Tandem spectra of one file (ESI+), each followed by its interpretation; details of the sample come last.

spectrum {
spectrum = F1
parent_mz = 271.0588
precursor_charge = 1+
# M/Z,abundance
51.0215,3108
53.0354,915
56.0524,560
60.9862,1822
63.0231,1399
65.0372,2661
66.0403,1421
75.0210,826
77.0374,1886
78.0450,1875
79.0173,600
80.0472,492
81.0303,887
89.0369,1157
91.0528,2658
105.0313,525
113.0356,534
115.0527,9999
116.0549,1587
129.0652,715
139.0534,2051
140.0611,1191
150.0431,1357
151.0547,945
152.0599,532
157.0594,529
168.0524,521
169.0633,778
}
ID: The ion is C15H11O5+. Observed at 1.3 min.
Peak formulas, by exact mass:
m/z 51.0215 C4H3+
m/z 63.0231 C5H3+
m/z 65.0372 C5H5+
m/z 77.0374 C6H5+ loss of C9H6O5
m/z 79.0173 C5H3O+ loss of C10H8O4
m/z 89.0369 C7H5+ loss of C8H6O5
m/z 91.0528 C7H7+ loss of C8H4O5
m/z 115.0527 C9H7+ loss of C6H4O5
m/z 139.0534 C11H7+ loss of C4H4O5
m/z 151.0547 C12H7+ loss of C3H4O5
m/z 169.0633 C12H9O+ loss of C3H2O4

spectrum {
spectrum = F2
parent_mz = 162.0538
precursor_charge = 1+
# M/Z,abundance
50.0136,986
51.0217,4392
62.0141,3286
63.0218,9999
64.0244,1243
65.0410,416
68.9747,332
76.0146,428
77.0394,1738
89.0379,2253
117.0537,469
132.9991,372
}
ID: The ion is C9H8NO2+. Observed at 1.3 min.
Peak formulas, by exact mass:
m/z 51.0217 C4H3+ loss of C5H5NO2
m/z 63.0218 C5H3+ loss of C4H5NO2
m/z 77.0394 C6H5+ loss of C3H3NO2
m/z 89.0379 C7H5+ loss of C2H3NO2

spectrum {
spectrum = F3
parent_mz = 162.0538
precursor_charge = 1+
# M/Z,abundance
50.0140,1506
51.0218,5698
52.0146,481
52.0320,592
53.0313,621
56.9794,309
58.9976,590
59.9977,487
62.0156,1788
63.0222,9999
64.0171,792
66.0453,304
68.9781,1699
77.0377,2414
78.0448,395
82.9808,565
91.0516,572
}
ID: Best ion formula, uncertain: C9H8NO2+. Observed at 1.3 min.
Peak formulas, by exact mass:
m/z 51.0218 C4H3+ loss of C5H5NO2
m/z 63.0222 C5H3+ loss of C4H5NO2
m/z 64.0171 C4H2N+ loss of C5H6O2
m/z 77.0377 C6H5+ loss of C3H3NO2

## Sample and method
Source: Antarctic bacteria
Instrument: Agilent QTOF
Medium: ISP2
Study: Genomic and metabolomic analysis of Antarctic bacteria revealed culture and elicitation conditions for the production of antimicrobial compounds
